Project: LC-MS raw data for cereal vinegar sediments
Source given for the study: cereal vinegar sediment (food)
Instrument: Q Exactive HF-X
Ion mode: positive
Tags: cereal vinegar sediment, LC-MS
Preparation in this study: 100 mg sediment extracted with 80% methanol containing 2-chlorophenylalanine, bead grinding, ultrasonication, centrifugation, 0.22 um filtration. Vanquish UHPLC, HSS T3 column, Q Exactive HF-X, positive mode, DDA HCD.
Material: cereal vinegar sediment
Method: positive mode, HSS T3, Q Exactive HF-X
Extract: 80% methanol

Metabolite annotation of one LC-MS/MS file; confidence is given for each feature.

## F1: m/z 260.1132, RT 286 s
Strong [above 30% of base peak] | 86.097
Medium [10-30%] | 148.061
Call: Best ion formula, uncertain: C11H18NO6+. Another ion of the same compound would help confirm this.
Peaks: 148.061 C5H10NO4+ | 86.097 C5H12N+

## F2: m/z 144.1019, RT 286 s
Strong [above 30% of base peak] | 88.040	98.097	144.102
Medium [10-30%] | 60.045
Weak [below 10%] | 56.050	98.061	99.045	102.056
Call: Composition C7H14NO2+; not identified further. Class: Carboxylic acids and derivatives.
Peaks: 144.102 precursor | 102.056 C4H8NO2+ (C3H6 lost) | 99.045 C5H7O2+ (C2H7N lost) | 98.097 C6H12N+ (CH2O2 lost) | 98.061 C5H8NO+ (C2H6O lost) | 88.040 C3H6NO2+ (C4H8 lost) | 60.045 C2H6NO+ (C5H8O lost) | 56.050 C3H6N+ (C4H8O2 lost)

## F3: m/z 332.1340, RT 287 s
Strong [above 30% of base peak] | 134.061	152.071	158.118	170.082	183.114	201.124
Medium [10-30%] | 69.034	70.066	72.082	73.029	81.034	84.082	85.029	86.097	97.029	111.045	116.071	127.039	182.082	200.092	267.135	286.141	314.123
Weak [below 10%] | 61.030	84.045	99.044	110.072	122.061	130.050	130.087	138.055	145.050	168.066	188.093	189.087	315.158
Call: Best ion formula, uncertain: C14H22NO8+.
Peaks: 200.092 C9H14NO4+ | 188.093 C8H14NO4+ | 182.082 C9H12NO3+ | 170.082 C8H12NO3+ | 168.066 C8H10NO3+ | 158.118 C8H16NO2+ | 152.071 C8H10NO2+ | 145.050 C6H9O4+ | 138.055 C7H8NO2+ | 134.061 C8H8NO+ | 130.087 C6H12NO2+ | 130.050 C5H8NO3+ | 127.039 C6H7O3+ | 122.061 C7H8NO+ | 116.071 C5H10NO2+ | 111.045 C6H7O2+ | 99.044 C5H7O2+ | 97.029 C5H5O2+ | 86.097 C5H12N+ | 85.029 C4H5O2+ | 84.082 C5H10N+ | 84.045 C4H6NO+ | 81.034 C5H5O+ | 73.029 C3H5O2+ | 72.082 C4H10N+ | 70.066 C4H8N+ | 69.034 C4H5O+ | 61.030 C2H5O2+

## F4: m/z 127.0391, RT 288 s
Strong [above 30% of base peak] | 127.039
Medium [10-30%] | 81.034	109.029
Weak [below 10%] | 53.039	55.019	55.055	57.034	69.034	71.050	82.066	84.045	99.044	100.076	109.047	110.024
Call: Composition C6H7O3+; not identified further.
Peaks: 127.039 precursor | 109.029 C6H5O2+ (H2O lost) | 99.044 C5H7O2+ (CO lost) | 81.034 C5H5O+ (CH2O2 lost) | 71.050 C4H7O+ (C2O2 lost) | 69.034 C4H5O+ (C2H2O2 lost) | 57.034 C3H5O+ (C3H2O2 lost) | 55.055 C4H7+ (C2O3 lost) | 55.019 C3H3O+ (C3H4O2 lost) | 53.039 C4H5+ (C2H2O3 lost)

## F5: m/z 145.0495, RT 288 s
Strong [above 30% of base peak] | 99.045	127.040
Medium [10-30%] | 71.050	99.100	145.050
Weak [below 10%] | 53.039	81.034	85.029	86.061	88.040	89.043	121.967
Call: Composition C6H9O4+; not identified further.
Peaks: 145.050 precursor | 127.040 C6H7O3+ (H2O lost) | 99.045 C5H7O2+ (CH2O2 lost) | 85.029 C4H5O2+ (C2H4O2 lost) | 81.034 C5H5O+ (CH2O2 + H2O lost) | 71.050 C4H7O+ (C2H2O3 lost) | 53.039 C4H5+ (C2H4O4 lost)

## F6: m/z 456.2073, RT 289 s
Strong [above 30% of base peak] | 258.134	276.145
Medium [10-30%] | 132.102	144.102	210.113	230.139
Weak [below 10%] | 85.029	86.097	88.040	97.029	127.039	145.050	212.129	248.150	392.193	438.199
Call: Composition C18H34NO12+; not identified further.
Peaks: 438.199 C18H32NO11+ (H2O lost) | 392.193 C17H30NO9+ (CH2O2 + H2O lost) | 276.145 C12H22NO6+ | 258.134 C12H20NO5+ | 248.150 C11H22NO5+ | 230.139 C11H20NO4+ | 212.129 C11H18NO3+ | 210.113 C11H16NO3+ | 145.050 C6H9O4+ | 144.102 C7H14NO2+ | 132.102 C6H14NO2+ | 127.039 C6H7O3+ | 97.029 C5H5O2+ | 88.040 C3H6NO2+ | 86.097 C5H12N+ | 85.029 C4H5O2+

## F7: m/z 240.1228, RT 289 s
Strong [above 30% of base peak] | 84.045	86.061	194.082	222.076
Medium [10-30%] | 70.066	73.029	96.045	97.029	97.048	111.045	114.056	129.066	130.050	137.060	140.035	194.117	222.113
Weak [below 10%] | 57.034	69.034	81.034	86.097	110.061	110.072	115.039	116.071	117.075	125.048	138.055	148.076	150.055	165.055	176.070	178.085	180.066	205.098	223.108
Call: Not annotated.

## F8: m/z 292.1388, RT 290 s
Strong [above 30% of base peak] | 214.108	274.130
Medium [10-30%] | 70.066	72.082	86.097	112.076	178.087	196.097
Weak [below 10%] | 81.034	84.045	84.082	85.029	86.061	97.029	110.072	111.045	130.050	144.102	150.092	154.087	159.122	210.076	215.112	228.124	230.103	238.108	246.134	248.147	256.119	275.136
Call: Ion C12H22NO7+, likely [M+H]+ of C12H21NO7; structure open.
Peaks: 274.130 C12H20NO6+ (H2O lost) | 256.119 C12H18NO5+ (2 H2O lost) | 246.134 C11H20NO5+ (CH2O2 lost) | 238.108 C12H16NO4+ (3 H2O lost) | 230.103 C10H16NO5+ (C2H6O2 lost) | 228.124 C11H18NO4+ (CH2O2 + H2O lost) | 214.108 C10H16NO4+ (C2H6O3 lost) | 210.076 C10H12NO4+ (C2H10O3 lost) | 196.097 C10H14NO3+ (C2H8O4 lost) | 178.087 C10H12NO2+ | 154.087 C8H12NO2+ | 150.092 C9H12NO+ | 144.102 C7H14NO2+ | 130.050 C5H8NO3+ | 112.076 C6H10NO+ | 111.045 C6H7O2+ | 97.029 C5H5O2+ | 86.097 C5H12N+ | 86.061 C4H8NO+ | 85.029 C4H5O2+ | 84.082 C5H10N+ | 84.045 C4H6NO+ | 81.034 C5H5O+ | 72.082 C4H10N+ | 70.066 C4H8N+

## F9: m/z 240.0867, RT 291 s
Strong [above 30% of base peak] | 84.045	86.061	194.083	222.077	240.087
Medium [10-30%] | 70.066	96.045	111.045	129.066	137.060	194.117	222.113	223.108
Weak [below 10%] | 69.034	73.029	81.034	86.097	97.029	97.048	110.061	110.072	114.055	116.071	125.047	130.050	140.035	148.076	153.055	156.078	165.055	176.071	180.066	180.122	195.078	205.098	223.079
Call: Ion C11H14NO5+, likely [M+H]+ of C11H13NO5; structure open.
Peaks: 240.087 precursor | 222.077 C11H12NO4+ (H2O lost) | 194.083 C10H12NO3+ (CH2O2 lost) | 180.066 C9H10NO3+ (C2H4O2 lost) | 176.071 C10H10NO2+ (CH2O2 + H2O lost) | 165.055 C9H9O3+ (C2H5NO2 lost) | 153.055 C8H9O3+ (C3H5NO2 lost) | 148.076 C9H10NO+ (C2H4O4 lost) | 140.035 C6H6NO3+ | 137.060 C8H9O2+ | 130.050 C5H8NO3+ | 116.071 C5H10NO2+ | 114.055 C5H8NO2+ | 111.045 C6H7O2+ | 110.061 C6H8NO+ | 97.029 C5H5O2+ | 96.045 C5H6NO+ | 86.061 C4H8NO+ | 84.045 C4H6NO+ | 81.034 C5H5O+ | 73.029 C3H5O2+ | 70.066 C4H8N+ | 69.034 C4H5O+

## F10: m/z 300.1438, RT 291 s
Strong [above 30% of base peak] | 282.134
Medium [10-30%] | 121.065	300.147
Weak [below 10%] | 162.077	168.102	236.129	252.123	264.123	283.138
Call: Ion C14H22NO6+, likely [M+H]+ of C14H21NO6; structure open.
Peaks: 300.147 precursor | 282.134 C14H20NO5+ (H2O lost) | 264.123 C14H18NO4+ (2 H2O lost) | 252.123 C13H18NO4+ (CH4O2 lost) | 236.129 C13H18NO3+ (CH2O2 + H2O lost) | 168.102 C9H14NO2+ | 162.077 C6H12NO4+ | 121.065 C8H9O+
Chance of each structure for C14H21NO6 [M+H]+: Oc1ccc(CCNCC2(O)OCC(O)C(O)C2O)cc1 (in silico): 6% | OCC1OC(O)(CNCCc2ccc(O)cc2)C(O)C1O (in silico): 5% | none of these: 89%

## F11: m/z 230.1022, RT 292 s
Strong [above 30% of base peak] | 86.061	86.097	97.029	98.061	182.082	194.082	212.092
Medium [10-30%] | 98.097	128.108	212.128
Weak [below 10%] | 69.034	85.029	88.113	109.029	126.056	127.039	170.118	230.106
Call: Composition C10H16NO5+; not identified further.
Peaks: 230.106 precursor | 212.092 C10H14NO4+ (H2O lost) | 194.082 C10H12NO3+ (2 H2O lost) | 182.082 C9H12NO3+ (CH4O2 lost) | 128.108 C7H14NO+ | 127.039 C6H7O3+ | 126.056 C6H8NO2+ | 109.029 C6H5O2+ | 98.097 C6H12N+ | 98.061 C5H8NO+ | 97.029 C5H5O2+ | 86.097 C5H12N+ | 86.061 C4H8NO+ | 85.029 C4H5O2+ | 69.034 C4H5O+

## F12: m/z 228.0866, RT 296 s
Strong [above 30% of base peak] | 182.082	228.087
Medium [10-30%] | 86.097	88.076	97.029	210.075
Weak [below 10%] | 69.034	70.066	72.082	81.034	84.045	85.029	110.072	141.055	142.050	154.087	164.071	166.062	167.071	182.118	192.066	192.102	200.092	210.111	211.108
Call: Composition C10H14NO5+; not identified further. Class: Carboxylic acids and derivatives.
Peaks: 228.087 precursor | 200.092 C9H14NO4+ (CO lost) | 192.066 C10H10NO3+ (2 H2O lost) | 182.082 C9H12NO3+ (CH2O2 lost) | 167.071 C9H11O3+ (CH3NO2 lost) | 164.071 C9H10NO2+ (CH2O2 + H2O lost) | 154.087 C8H12NO2+ (C2H2O3 lost) | 142.050 C6H8NO3+ (C4H6O2 lost) | 141.055 C7H9O3+ (C3H5NO2 lost) | 97.029 C5H5O2+ | 88.076 C4H10NO+ | 85.029 C4H5O2+ | 84.045 C4H6NO+ | 81.034 C5H5O+ | 72.082 C4H10N+ | 70.066 C4H8N+ | 69.034 C4H5O+

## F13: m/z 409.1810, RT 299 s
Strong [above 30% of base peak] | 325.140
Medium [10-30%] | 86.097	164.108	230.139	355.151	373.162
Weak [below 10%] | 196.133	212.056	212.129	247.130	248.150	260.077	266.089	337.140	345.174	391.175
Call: Ion C16H29N2O10+, likely [M+H]+ of C16H28N2O10; structure open. Class: Carboxylic acids and derivatives.
Peaks: 373.162 C16H25N2O8+ (2 H2O lost) | 355.151 C16H23N2O7+ (3 H2O lost) | 337.140 C16H21N2O6+ (H8O4 lost) | 325.140 C15H21N2O6+ (CH8O4 lost) | 248.150 C11H22NO5+ | 247.130 C10H19N2O5+ | 230.139 C11H20NO4+ | 212.129 C11H18NO3+ | 212.056 C9H10NO5+ | 196.133 C11H18NO2+ | 164.108 C10H14NO+ | 86.097 C5H12N+
Chance of each structure for C16H28N2O10 [M+H]+: N-(1-deoxyfructos-1-yl)-isoleucyl-aspartate, CCC(C)C(NCC1(O)OCC(O)C(O)C1O)C(=O)NC(CC(=O)O)C(=O)O: 24% | CC(C)CC(NCC(=O)C(O)C(O)C(O)CO)C(=O)NC(CC(=O)O)C(=O)O (in silico): 4% | none of these: 72%

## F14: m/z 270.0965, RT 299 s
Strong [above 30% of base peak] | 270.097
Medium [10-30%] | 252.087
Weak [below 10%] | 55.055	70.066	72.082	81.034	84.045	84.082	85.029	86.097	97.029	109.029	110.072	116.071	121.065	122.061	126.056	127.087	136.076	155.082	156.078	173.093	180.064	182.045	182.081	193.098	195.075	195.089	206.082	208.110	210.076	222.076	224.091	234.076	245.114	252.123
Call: Best ion formula, uncertain: C12H16NO6+. Another ion of the same compound would help confirm this.
Peaks: 270.097 precursor | 252.087 C12H14NO5+ (H2O lost) | 206.082 C11H12NO3+ (CH2O2 + H2O lost) | 182.081 C9H12NO3+ (C3H4O3 lost) | 182.045 C8H8NO4+ (C4H8O2 lost) | 136.076 C8H10NO+ | 126.056 C6H8NO2+ | 122.061 C7H8NO+ | 121.065 C8H9O+ | 116.071 C5H10NO2+ | 109.029 C6H5O2+ | 97.029 C5H5O2+ | 86.097 C5H12N+ | 85.029 C4H5O2+ | 84.082 C5H10N+ | 84.045 C4H6NO+ | 81.034 C5H5O+ | 72.082 C4H10N+ | 70.066 C4H8N+ | 55.055 C4H7+

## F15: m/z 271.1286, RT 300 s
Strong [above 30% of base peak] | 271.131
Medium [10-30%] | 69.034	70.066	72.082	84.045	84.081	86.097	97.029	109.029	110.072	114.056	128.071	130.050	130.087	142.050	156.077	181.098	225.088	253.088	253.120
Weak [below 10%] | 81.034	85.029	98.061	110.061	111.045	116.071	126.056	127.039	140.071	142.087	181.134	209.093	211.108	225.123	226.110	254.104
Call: Composition C12H19N2O5+; not identified further.
Peaks: 271.131 precursor | 254.104 C12H16NO5+ (NH3 lost) | 253.120 C12H17N2O4+ (H2O lost) | 225.088 C10H13N2O4+ (C2H6O lost) | 211.108 C10H15N2O3+ (C2H4O2 lost) | 209.093 C10H13N2O3+ (C2H6O2 lost) | 181.134 C10H17N2O+ (C2H2O4 lost) | 181.098 C9H13N2O2+ (C3H6O3 lost) | 142.087 C7H12NO2+ | 142.050 C6H8NO3+ | 140.071 C7H10NO2+ | 130.087 C6H12NO2+ | 130.050 C5H8NO3+ | 128.071 C6H10NO2+ | 127.039 C6H7O3+ | 126.056 C6H8NO2+ | 116.071 C5H10NO2+ | 114.056 C5H8NO2+ | 111.045 C6H7O2+ | 110.061 C6H8NO+ | 109.029 C6H5O2+ | 98.061 C5H8NO+ | 97.029 C5H5O2+ | 86.097 C5H12N+ | 85.029 C4H5O2+ | 84.081 C5H10N+ | 84.045 C4H6NO+ | 81.034 C5H5O+ | 72.082 C4H10N+ | 70.066 C4H8N+ | 69.034 C4H5O+

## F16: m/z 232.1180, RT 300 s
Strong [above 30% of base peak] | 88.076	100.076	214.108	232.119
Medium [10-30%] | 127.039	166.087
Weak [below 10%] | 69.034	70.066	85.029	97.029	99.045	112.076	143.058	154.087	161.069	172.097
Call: Composition C10H18NO5+; not identified further.
Peaks: 232.119 precursor | 214.108 C10H16NO4+ (H2O lost) | 172.097 C8H14NO3+ (C2H4O2 lost) | 166.087 C9H12NO2+ (CH6O3 lost) | 154.087 C8H12NO2+ (C2H6O3 lost) | 127.039 C6H7O3+ | 112.076 C6H10NO+ | 100.076 C5H10NO+ | 99.045 C5H7O2+ | 97.029 C5H5O2+ | 88.076 C4H10NO+ | 85.029 C4H5O2+ | 70.066 C4H8N+ | 69.034 C4H5O+

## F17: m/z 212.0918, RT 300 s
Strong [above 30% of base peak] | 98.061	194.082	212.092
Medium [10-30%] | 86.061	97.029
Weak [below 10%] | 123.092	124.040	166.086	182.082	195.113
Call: Composition C10H14NO4+; not identified further.
Peaks: 212.092 precursor | 194.082 C10H12NO3+ (H2O lost) | 182.082 C9H12NO3+ (CH2O lost) | 166.086 C9H12NO2+ (CH2O2 lost) | 124.040 C6H6NO2+ (C4H8O2 lost) | 98.061 C5H8NO+ | 97.029 C5H5O2+ | 86.061 C4H8NO+

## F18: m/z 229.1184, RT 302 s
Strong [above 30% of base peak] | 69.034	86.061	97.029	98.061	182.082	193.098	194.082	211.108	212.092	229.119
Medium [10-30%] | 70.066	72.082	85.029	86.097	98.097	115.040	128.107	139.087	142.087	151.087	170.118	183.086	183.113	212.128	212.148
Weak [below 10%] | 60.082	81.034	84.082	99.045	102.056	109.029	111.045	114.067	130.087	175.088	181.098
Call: Composition C10H17N2O4+; not identified further.
Peaks: 229.119 precursor | 212.092 C10H14NO4+ (NH3 lost) | 211.108 C10H15N2O3+ (H2O lost) | 194.082 C10H12NO3+ (H2O + NH3 lost) | 193.098 C10H13N2O2+ (2 H2O lost) | 183.113 C9H15N2O2+ (CH2O2 lost) | 182.082 C9H12NO3+ (CH5NO lost) | 181.098 C9H13N2O2+ (CH4O2 lost) | 175.088 C10H11N2O+ (3 H2O lost) | 170.118 C9H16NO2+ (CHNO2 lost) | 151.087 C8H11N2O+ (C2H6O3 lost) | 142.087 C7H12NO2+ (C3H5NO2 lost) | 139.087 C7H11N2O+ (C3H6O3 lost) | 130.087 C6H12NO2+ (C4H5NO2 lost) | 128.107 C7H14NO+ | 115.040 C5H7O3+ | 111.045 C6H7O2+ | 109.029 C6H5O2+ | 102.056 C4H8NO2+ | 99.045 C5H7O2+ | 98.097 C6H12N+ | 98.061 C5H8NO+ | 97.029 C5H5O2+ | 86.097 C5H12N+ | 86.061 C4H8NO+ | 85.029 C4H5O2+ | 84.082 C5H10N+ | 81.034 C5H5O+ | 72.082 C4H10N+ | 70.066 C4H8N+ | 69.034 C4H5O+ | 60.082 C3H10N+
